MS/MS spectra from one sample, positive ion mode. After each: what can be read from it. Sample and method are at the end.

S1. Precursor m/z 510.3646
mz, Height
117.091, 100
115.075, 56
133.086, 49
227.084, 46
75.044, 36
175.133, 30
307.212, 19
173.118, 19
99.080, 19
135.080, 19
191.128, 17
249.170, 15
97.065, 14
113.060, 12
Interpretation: Fragment formulas: 307.212 C15H31O6+, 175.133 C9H19O3+, 133.086 C6H13O3+, 117.091 C6H13O2+, 115.075 C6H11O2+, 75.044 C3H7O2+. C25H52NO9+; most likely C25H48O9 as [M+NH4]+. No structure assigned. Estimated probability 0.96. Observed at 10.0 min.

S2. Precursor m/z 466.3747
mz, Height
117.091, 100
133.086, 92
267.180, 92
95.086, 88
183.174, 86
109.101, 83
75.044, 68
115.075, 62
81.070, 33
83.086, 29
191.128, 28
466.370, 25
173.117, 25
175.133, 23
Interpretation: Fragments: 267.180 C12H27O6+, 183.174 C12H23O+, 117.091 C6H13O2+, 109.101 C8H13+, 95.086 C7H11+, 75.044 C3H7O2+. C24H52NO7+; most likely C24H48O7 as [M+NH4]+. No structure assigned. Estimated probability 0.97. Observed at 10.0 min.

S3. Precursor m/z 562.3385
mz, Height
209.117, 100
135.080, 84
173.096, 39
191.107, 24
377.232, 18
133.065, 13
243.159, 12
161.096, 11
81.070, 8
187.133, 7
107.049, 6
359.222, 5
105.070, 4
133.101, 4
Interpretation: Main product ions: 377.232 C22H33O5+, 209.117 C12H17O3+, 191.107 C12H15O2+, 173.096 C12H13O+, 135.080 C9H11O+, 133.065 C9H9O+. C31H48NO8+; most likely C31H44O8 as [M+NH4]+. No structure assigned. Likely class: Benzene and substituted derivatives. Estimated probability 1.00. Observed at 10.0 min.

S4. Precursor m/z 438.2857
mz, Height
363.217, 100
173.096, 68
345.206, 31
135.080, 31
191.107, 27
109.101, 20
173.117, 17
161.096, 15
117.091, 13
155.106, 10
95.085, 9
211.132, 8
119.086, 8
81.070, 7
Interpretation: Fragments: 363.217 C21H31O5+, 345.206 C21H29O4+, 173.096 C12H13O+. Composition C24H40NO6+; not identified further. Estimated probability 0.99. Observed at 10.0 min.

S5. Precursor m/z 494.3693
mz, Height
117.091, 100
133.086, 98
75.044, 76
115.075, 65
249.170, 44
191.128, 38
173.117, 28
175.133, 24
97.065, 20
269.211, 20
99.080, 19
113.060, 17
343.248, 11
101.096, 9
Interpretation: Peaks explained: 249.170 C12H25O5+, 191.128 C9H19O4+, 133.086 C6H13O3+, 117.091 C6H13O2+, 115.075 C6H11O2+, 75.044 C3H7O2+. C25H52NO8+; most likely C25H48O8 as [M+NH4]+. No structure assigned. Estimated probability 0.95. Observed at 10.0 min.

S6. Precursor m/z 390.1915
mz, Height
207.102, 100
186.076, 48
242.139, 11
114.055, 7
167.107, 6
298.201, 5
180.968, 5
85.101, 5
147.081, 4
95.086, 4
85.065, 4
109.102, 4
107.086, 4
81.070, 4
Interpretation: Main product ions: 242.139 C12H20NO4+, 207.102 C12H15O3+, 186.076 C8H12NO4+, 167.107 C10H15O2+, 147.081 C10H11O+, 85.101 C6H13+. Composition C21H28NO6+; not identified further. Estimated probability 0.96. Observed at 10.1 min.

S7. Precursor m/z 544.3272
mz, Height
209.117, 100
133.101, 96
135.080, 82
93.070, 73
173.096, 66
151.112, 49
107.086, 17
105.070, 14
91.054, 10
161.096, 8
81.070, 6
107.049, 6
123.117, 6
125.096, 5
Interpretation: Composition C31H46NO7+; not identified further. Estimated probability 0.98. Observed at 10.1 min.

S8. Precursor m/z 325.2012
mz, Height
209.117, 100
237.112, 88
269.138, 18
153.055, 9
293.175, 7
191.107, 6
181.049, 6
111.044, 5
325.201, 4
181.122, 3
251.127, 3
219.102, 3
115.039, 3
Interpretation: Main product ions: 269.138 C14H21O5+, 237.112 C13H17O4+, 209.117 C12H17O3+. Tentative composition C18H29O5+. Estimated probability 0.84. Observed at 10.1 min.

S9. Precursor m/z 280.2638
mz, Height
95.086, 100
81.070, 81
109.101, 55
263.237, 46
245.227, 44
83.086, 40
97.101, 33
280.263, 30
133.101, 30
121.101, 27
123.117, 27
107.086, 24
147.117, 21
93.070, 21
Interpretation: Main product ions: 263.237 C18H31O+, 245.227 C18H29+, 109.101 C8H13+, 95.086 C7H11+, 83.086 C6H11+, 81.070 C6H9+. Composition C18H34NO+; not identified further. Likely class: Fatty Acyls. Estimated probability 0.99. Observed at 10.1 min.

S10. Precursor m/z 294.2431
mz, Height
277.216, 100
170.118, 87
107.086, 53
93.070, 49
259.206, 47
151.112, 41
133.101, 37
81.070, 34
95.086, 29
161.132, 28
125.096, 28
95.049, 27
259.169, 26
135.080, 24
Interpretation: Peaks explained: 277.216 C18H29O2+, 170.118 C9H16NO2+, 107.086 C8H11+, 93.070 C7H9+. Composition C18H32NO2+; not identified further. Estimated probability 0.98. Observed at 10.1 min.

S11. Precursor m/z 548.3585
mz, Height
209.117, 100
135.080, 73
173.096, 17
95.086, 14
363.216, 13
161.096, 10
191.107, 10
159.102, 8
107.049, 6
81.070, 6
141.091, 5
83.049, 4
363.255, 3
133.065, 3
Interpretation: Assigned ions: 209.117 C12H17O3+, 135.080 C9H11O+. C31H50NO7+; most likely C31H46O7 as [M+NH4]+. No structure assigned. Likely class: Benzene and substituted derivatives. Estimated probability 0.96. Observed at 10.2 min.

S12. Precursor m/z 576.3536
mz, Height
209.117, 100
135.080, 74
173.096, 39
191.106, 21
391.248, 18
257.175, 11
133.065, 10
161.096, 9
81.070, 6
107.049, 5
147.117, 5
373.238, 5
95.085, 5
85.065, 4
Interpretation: Fragment formulas: 391.248 C23H35O5+, 257.175 C14H25O4+, 209.117 C12H17O3+, 191.106 C12H15O2+, 173.096 C12H13O+, 135.080 C9H11O+. C32H50NO8+; most likely C32H46O8 as [M+NH4]+. No structure assigned. Likely class: Benzene and substituted derivatives. Estimated probability 1.00. Observed at 10.2 min.
Candidates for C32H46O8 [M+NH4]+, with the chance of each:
- CC(C)(c1ccc(OCC(O)CO)cc1)c1ccc(OCC(O)COC(=O)CCCCCCCCC2CO2)cc1 (in silico) 16%
- something else 84%

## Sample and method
Source given for the study: environmental samples
Mass spectrometer: Q Exactive
Preparation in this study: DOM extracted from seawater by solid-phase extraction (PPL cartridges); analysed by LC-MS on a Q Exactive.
Sample: extract: solid-phase extraction (PPL); method: Q Exactive LC-MS; setting: coral reef; material: coral reef seawater dissolved organic matter
Study: DOM - Curacao Coral Reef
